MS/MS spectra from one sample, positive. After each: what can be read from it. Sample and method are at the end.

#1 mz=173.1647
55.0547(0.031)|57.0340(0.035) "C3H5O+"
83.0856(0.048) "C6H11+ (C3H10N2O lost)"|86.0602(0.111) "C4H8NO+ (C5H13N lost)"
100.1120(1.000) "C6H14N+ (C3H7NO lost)"|117.1385(0.179) "C6H17N2+ (C3H4O lost)"
122.0191(0.074)|150.0141(0.095)
156.1381(0.264) "C9H18NO+ (NH3 lost)"|173.1647(0.740) "precursor"
ID: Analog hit: C3:0 Cadaverine | CCC(=O)NCCCCCN | [M+H]+ | delta +14.0157 | +CH2. 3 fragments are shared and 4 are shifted. Formula C9H20N2O, [M+H]+. Reads as one more CH2 (methylated form or homolog). The scaffold is a hypothesis. RT 2.7 min.

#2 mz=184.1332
69.0702(0.341) "C5H9+"|79.0544(0.157) "C6H7+"
79.9822(0.125)|81.0700(0.352) "C6H9+"
93.0700(0.481) "C7H9+ (C3H9NO2 lost)"|95.0856(0.198) "C7H11+ (C3H7NO2 lost)"
97.0647(0.171) "C6H9O+ (C4H9NO lost)"|97.1013(0.164) "C7H13+ (C3H5NO2 lost)"
107.0853(0.133) "C8H11+ (C2H7NO2 lost)"|111.1168(0.167) "C8H15+ (C2H3NO2 lost)"
114.1278(0.218)|121.1010(1.000) "C9H13+ (CH5NO2 lost)"
138.1273(0.672) "C9H16N+ (CH2O2 lost)"|139.1113(0.630) "C9H15O+ (CH3NO lost)"
149.0962(0.149) "C10H13O+ (H2O + NH3 lost)"|156.1386(0.347) "C9H18NO+ (CO lost)"
184.1326(0.897) "precursor"
ID: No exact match. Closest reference: Sebacic acid, O=C(O)CCCCCCCCC(=O)O ([M+H-H2O]+ 185.1172), shifted by -0.9840 (+HN -O). 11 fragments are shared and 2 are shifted. That gives C10H18NO2+. The link is tentative. RT 3.1 min.

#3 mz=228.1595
80.9607(0.050)|81.0698(0.192) "C6H9+"
91.0543(0.069) "C7H7+"|100.0379(0.059)
105.0697(0.194) "C8H9+"|119.0856(0.152) "C9H11+"
121.1016(0.072) "C9H13+"|123.1166(0.152) "C9H15+"
133.1011(0.086) "C10H13+ (C2H9NO3 lost)"|147.1165(1.000) "C11H15+ (CH7NO3 lost)"
157.1011(0.156) "C12H13+ (H9NO3 lost)"|165.1271(0.420) "C11H17O+ (CH5NO2 lost)"
175.1118(0.239) "C12H15O+ (2 H2O + NH3 lost)"|193.1223(0.128) "C12H17O2+ (H2O + NH3 lost)"
211.1324(0.136) "C12H19O3+ (NH3 lost)"|228.1591(0.091) "precursor"
ID: Level 3: related to the [M+H]+ ion of a known compound, NC(CCCCCC(=O)O)CCCCC(=O)O, with -H2O (-18.0106 Da). (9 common, 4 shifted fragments) Ion formula C12H22NO3+. Treat the relationship as a lead only. RT 3.4 min.

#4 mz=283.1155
139.0002(0.104) "C4H4NaO4+"|211.0579(0.502) "C8H12NaO5+ (C4H8O lost)"
224.9055(0.043)|283.1149(1.000) "precursor"
ID: The ion is C12H20NaO6+. Estimated probability 0.93. RT 4.0 min.

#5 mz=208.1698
55.0548(0.191) "C4H7+"|56.0501(0.057) "C3H6N+"
57.0703(0.224) "C4H9+"|58.0656(0.070) "C3H8N+"
67.0546(0.310) "C5H7+"|69.0703(0.189) "C5H9+"
70.0655(0.053) "C4H8N+"|71.0858(0.156) "C5H11+"
79.0544(0.333) "C6H7+"|81.0700(0.504) "C6H9+"
82.0653(0.191) "C5H8N+"|83.0858(0.099) "C6H11+"
84.0809(0.154) "C5H10N+"|84.9599(0.254)
86.0966(0.055) "C5H12N+"|93.0699(0.383) "C7H9+"
95.0856(0.395) "C7H11+"|96.0808(0.314) "C6H10N+"
97.1015(0.122) "C7H13+"|98.0965(0.085) "C6H12N+"
102.9704(0.060)|107.0855(0.442) "C8H11+"
109.1011(0.067) "C8H13+ (C5H9NO lost)"|110.0965(0.351) "C7H12N+ (C6H10O lost)"
121.1012(0.306) "C9H13+ (C4H9NO lost)"|124.1121(0.438) "C8H14N+ (C5H8O lost)"
131.0857(0.065) "C10H11+ (C3H11NO lost)"|135.1169(0.067) "C10H15+ (C3H7NO lost)"
138.1277(0.263) "C9H16N+ (C4H6O lost)"|143.9967(0.112)
149.0600(0.110)|163.1485(0.070) "C12H19+ (CH3NO lost)"
173.1326(0.073) "C13H17+ (H2O + NH3 lost)"|180.1747(1.000) "C12H22N+ (CO lost)"
190.1591(0.080) "C13H20N+ (H2O lost)"|208.1700(0.150) "precursor"
ID: The ion is C13H22NO+. Estimated probability 0.97. RT 4.4 min.

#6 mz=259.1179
95.0857(0.046) "C7H11+"|105.0698(0.035)
107.0856(0.047) "C8H11+"|109.0648(0.034)
133.0647(0.080) "C9H9O+"|137.0956(0.112) "C9H13O+"
151.0754(0.081) "C9H11O2+"|169.0861(0.173) "C9H13O3+ (C3H6O3 lost)"
179.0706(0.141) "C10H11O3+ (C2H8O3 lost)"|179.1060(0.080) "C11H15O2+ (CH4O4 lost)"
197.0809(1.000) "C10H13O4+ (C2H6O2 lost)"
ID: Ion C12H19O6+; neutral C12H18O6, RDBE 4; structure open. RT 4.6 min.

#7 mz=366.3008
57.0704(0.096) "C4H9+"|99.9505(0.037)
119.0495(0.034)|126.0531(0.065)
154.0840(0.035)|175.1124(0.048) "C12H15O+"
193.1221(0.212) "C12H17O2+"|238.0717(0.037)
241.2344(0.050)|248.1982(0.037)
249.1850(0.072) "C16H25O2+"|306.0969(0.040)
308.2757(0.101)|348.2896(1.000) "C22H38NO2+ (H2O lost)"
366.3013(0.625) "precursor"
ID: The ion is C22H40NO3+. Estimated probability 0.98. RT 4.9 min.
Structure candidates for C22H39NO3 [M+H]+, most likely first: 0.08 CC(C)CCC(C)CCCCCCCCC(O)=C1C(=O)C(C)N(C)C1=O; 0.08 CC(C)CCC(C)CCCCCCCCCC(O)=C1C(=O)CN(C)C1=O; 0.84 other

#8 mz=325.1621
64.9777(0.046)|85.9611(0.047)
125.0569(0.052) "C5H10NaO2+"|135.0777(0.269) "C7H12NaO+"
201.7944(0.047)|223.0937(0.155) "C10H16NaO4+"
251.0885(0.513) "C11H16NaO5+ (C4H10O lost)"|274.7128(0.044)
274.9257(0.044)|307.1518(0.052) "C15H24NaO5+ (H2O lost)"
325.1621(1.000) "precursor"
ID: The ion is C15H26NaO6+. Estimated probability 0.94. RT 5.1 min.

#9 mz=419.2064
57.0703(0.145) "C4H9+"|91.8696(0.064)
121.1012(0.203) "C9H13+"|149.0958(0.159) "C10H13O+"
153.0546(0.367) "C8H9O3+"|165.0904(0.077) "C10H13O2+"
167.1064(0.075) "C10H15O2+"|175.0747(0.080) "C11H11O2+"
195.1017(0.107) "C11H15O3+"|197.0809(0.169) "C10H13O4+"
209.1173(1.000) "C12H17O3+"|211.0975(0.084) "C11H15O4+"
212.1051(0.291) "C11H16O4+•"|365.2238(0.073)
406.7722(0.065)
ID: The ion is C23H31O7+. Estimated probability 0.94. RT 5.3 min.

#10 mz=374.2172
57.0703(0.045) "C4H9+"|137.0960(0.343) "C9H13O+"
149.0966(0.048) "C10H13O+"|151.1117(0.032)
165.0542(0.033)|169.0858(0.276) "C9H13O3+"
177.0912(0.085) "C11H13O2+"|179.0703(0.144) "C10H11O3+"
179.1064(0.356) "C11H15O2+"|195.1012(0.060) "C11H15O3+"
197.0807(0.278) "C10H13O4+"|213.1118(0.098) "C11H17O4+"
223.0967(0.049)|241.1070(1.000) "C12H17O5+"
259.1176(0.147) "C12H19O6+"|283.1177(0.068)
301.1278(0.123) "C14H21O7+ (C4H11N lost)"
ID: C18H32NO7+; most likely C18H28O7 as [M+NH4]+. No structure assigned. Estimated probability 1.00. RT 5.5 min.

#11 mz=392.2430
57.0703(0.276) "C4H9+"|83.0857(0.191) "C6H11+"
91.8679(0.032)|147.0806(0.073) "C10H11O+"
175.0754(0.060) "C11H11O2+"|177.1279(0.034)
189.1280(0.033)|191.0699(0.095) "C11H11O3+"
191.1080(0.031)|203.1428(0.242) "C14H19O+"
208.0967(0.052) "C11H14NO3+"|219.1736(0.035)
227.1431(0.067) "C16H19O+"|231.1380(0.131) "C15H19O2+"
231.1741(0.039)|247.1328(0.046) "C15H19O3+"
255.1376(0.061)|259.2055(0.106) "C18H27O+"
264.1598(0.039)|272.1643(0.037)
273.1494(0.076) "C17H21O3+"|275.1290(0.036)
290.1748(0.083) "C17H24NO3+"|293.1370(0.126)
303.2312(0.051) "C20H31O2+ (C2H3NO3 lost)"|329.2102(0.089) "C21H29O3+ (CH5NO2 lost)"
331.1902(0.284) "C20H27O4+ (C2H7NO lost)"|346.2374(1.000) "C21H32NO3+ (CH2O2 lost)"
375.2164(0.061) "C22H31O5+ (NH3 lost)"|392.2417(0.042) "precursor"
ID: The ion is C22H34NO5+. Estimated probability 1.00. RT 5.5 min.

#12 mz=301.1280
83.0493(0.034)|87.0077(0.047) "C3H3O3+"
107.0853(0.043) "C8H11+"|109.1011(0.069) "C8H13+"
121.1011(0.044) "C9H13+"|135.0804(0.032)
137.0598(0.061) "C8H9O2+"|137.0960(0.445) "C9H13O+"
149.0959(0.077) "C10H13O+"|151.0753(0.046) "C9H11O2+"
151.1115(0.051) "C10H15O+"|153.0545(0.044) "C8H9O3+"
169.0859(0.435) "C9H13O3+"|177.0910(0.080) "C11H13O2+"
179.0704(0.213) "C10H11O3+"|179.1066(0.338) "C11H15O2+"
195.1021(0.051) "C11H15O3+"|197.0808(1.000) "C10H13O4+"
205.0860(0.031)|241.1072(0.186) "C12H17O5+ (C2H4O2 lost)"
259.1179(0.086) "C12H19O6+ (C2H2O lost)"
ID: C14H21O7+; most likely C14H20O7 as [M+H]+. No structure assigned. Estimated probability 0.88. RT 5.6 min.

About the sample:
Source given for the study: environmental samples
Mass spectrometer: Q Exactive
Study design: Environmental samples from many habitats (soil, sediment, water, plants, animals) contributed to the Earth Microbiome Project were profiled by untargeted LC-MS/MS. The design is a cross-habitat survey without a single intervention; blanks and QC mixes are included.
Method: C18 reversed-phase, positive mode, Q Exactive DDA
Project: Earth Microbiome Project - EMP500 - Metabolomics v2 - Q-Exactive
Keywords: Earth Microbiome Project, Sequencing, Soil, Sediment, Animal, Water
